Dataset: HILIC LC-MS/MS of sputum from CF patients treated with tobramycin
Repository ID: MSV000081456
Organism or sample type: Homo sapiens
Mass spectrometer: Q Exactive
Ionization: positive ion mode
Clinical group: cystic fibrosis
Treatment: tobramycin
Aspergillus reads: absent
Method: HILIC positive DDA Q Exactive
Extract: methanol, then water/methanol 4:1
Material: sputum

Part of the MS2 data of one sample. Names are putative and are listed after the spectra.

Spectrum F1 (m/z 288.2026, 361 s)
strong (>30%): 175.1193 [C6H15N4O2+] 288.2025 [precursor]
medium (5-30%): 112.0868 [C5H10N3+] 229.1548 [C11H21N2O3+ (loss of CH5N3)] 271.1768 [C12H23N4O3+ (loss of NH3)]
weak (<5%): 228.1721
Spectrum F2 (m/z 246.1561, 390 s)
strong (>30%): 246.1561 [precursor]
medium (5-30%): 114.0663 [C4H8N3O+] 147.1134 [C6H15N2O2+ (loss of C3H5N3O)] 158.0928 [C6H12N3O2+ (loss of C3H8N2O)] 175.1194 [C6H15N4O2+ (loss of C3H5NO)] 187.1084 [C8H15N2O3+ (loss of CH5N3)] 229.1293 [C9H17N4O3+ (loss of NH3)]
weak (<5%): 130.0858 [C6H12NO2+] 180.8035 186.1248
Spectrum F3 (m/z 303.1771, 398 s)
strong (>30%): 175.1191 [C6H15N4O2+] 286.1512 [C11H20N5O4+ (loss of NH3)] 303.1770 [precursor]
medium (5-30%): 112.0875 [C5H10N3+] 113.0593 [C6H9O2+] 115.0868 [C5H11N2O+] 116.0705 [C5H10NO2+] 147.0763 [C5H11N2O3+] 157.1088 [C6H13N4O+] 227.1008 [C8H13N5O3+•]
Spectrum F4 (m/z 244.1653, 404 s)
strong (>30%): 84.0809 [C5H10N+] 244.1652 [precursor]
medium (5-30%): 101.1073 [C5H13N2+] 116.0705 [C5H10NO2+] 129.1017 [C6H13N2O+] 147.1129 [C6H15N2O2+ (loss of C5H7NO)] 226.1544 [C11H20N3O2+ (loss of H2O)]
weak (<5%): 85.0840 227.1385 [C11H19N2O3+ (loss of NH3)]
Spectrum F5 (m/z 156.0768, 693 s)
strong (>30%): 110.0713 [C5H8N3+ (loss of CH2O2)]
medium (5-30%): 95.0605 [C5H7N2+ (loss of CH3NO2)] 111.0554 111.0746 114.0549 156.0767 [precursor]
weak (<5%): 97.0648
Spectrum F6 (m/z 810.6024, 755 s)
strong (>30%): 184.0733 [C5H15NO4P+]
medium (5-30%): 86.0965 [C5H12N+] 89.0599 124.9998 [C2H6O4P+] 264.2688 [C18H34N+]
Spectrum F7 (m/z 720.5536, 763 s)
strong (>30%): 184.0733 [C5H15NO4P+]
medium (5-30%): 86.0964 [C5H12N+] 89.0597 95.0855 [C7H11+] 605.5519 606.5536
weak (<5%): 185.0771
Spectrum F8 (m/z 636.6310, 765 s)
strong (>30%): 264.2683 [C18H34N+]
medium (5-30%): 89.0599 102.0675 133.0862 177.1122 265.2717 282.2777
weak (<5%): 87.0442 [C4H7O2+] 252.2682 [C17H34N+]
Spectrum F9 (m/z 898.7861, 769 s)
strong (>30%): 81.0700 [C6H9+] 95.0855 [C7H11+] 599.5037 [C39H67O4+] 600.5002 [C38H66NO4+] 601.5191 [C39H69O4+] 602.5243
medium (5-30%): 83.0858 [C6H11+] 93.0698 [C7H9+] 109.1012 [C8H13+] 121.1013 [C9H13+]
Spectrum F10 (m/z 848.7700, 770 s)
strong (>30%): 81.0699 [C6H9+] 83.0855 [C6H11+] 95.0855 [C7H11+] 97.1011 [C7H13+] 109.1010 [C8H13+] 549.4871 [C35H65O4+] 551.5024 [C35H67O4+] 575.5027 [C37H67O4+] 576.5067 577.5158
Spectrum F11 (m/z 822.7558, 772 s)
strong (>30%): 81.0700 [C6H9+] 83.0857 [C6H11+] 95.0855 [C7H11+] 109.1013 [C8H13+] 523.4738 [C33H63O4+] 549.4870 [C35H65O4+] 551.5025 [C35H67O4+] 577.5172 [C37H69O4+]
medium (5-30%): 97.1013 [C7H13+] 550.4908

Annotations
F1 (288.2026): Likely formula C12H25N5O3 ([M+H]+, ion C12H26N5O3+). Class: Carboxylic acids and derivatives.
Structure candidates for C12H25N5O3 [M+H]+, most likely first: 0.41 NCCCCCC(=O)NC(CCCN=C(N)N)C(=O)O; 0.12 LR dipeptide, CC(C)CC(N)C(=O)NC(CCCN=C(N)N)C(=O)O; 0.08 Arginylleucine, CC(C)CC(NC(=O)C(N)CCCNC(=N)N)C(=O)O; 0.06 isoleucylarginine, CCC(C)C(N)C(=O)NC(CCCN=C(N)N)C(=O)O; 0.03 CCC(C)C(NC(=O)C(N)CCCN=C(N)N)C(=O)O; 0.30 not listed
F2 (246.1561): Likely formula C9H19N5O3 ([M+H]+, ion C9H20N5O3+).
Structure candidates for C9H19N5O3 [M+H]+, most likely first: 0.08 alanylarginine, CC(N)C(=O)NC(CCCN=C(N)N)C(=O)O; 0.08 Arginylalanine, CC(NC(=O)C(N)CCCNC(=N)N)C(=O)O; 0.84 not listed
F3 (303.1771): Formula only (level 4): ion C11H23N6O4+; adduct uncertain.
F4 (244.1653): [M+H]+ of C11H21N3O3. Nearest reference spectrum Lysylproline, NCCCCC(N)C(=O)N1CCCC1C(=O)O; the fit is partial, so an isomer is as likely.
F5 (156.0768): Level 3: C6H9N3O2 | [M+H]+ | histidine or isomer | c1(CC(N)C(=O)O)cnc[nH]1
F6 (810.6024): Lipid: PC 38:4 (C46H84NO8P, [M+H]+).
F7 (720.5536): Level 3: PC 31:0 | C39H78NO8P | [M+H]+.
F8 (636.6310): [M+H]+ of Cer 18:1;O2/23:0, C41H81NO3 (rule-based lipid annotation).
F9 (898.7861): Ion formula C57H104NO6+; adduct and structure open.
F10 (848.7700): [M+NH4]+ of TG 50:2, C53H98O6 (rule-based lipid annotation). Sum composition; the individual chains are not resolved.
F11 (822.7558): Lipid: TG 48:1 (C51H96O6, [M+NH4]+).
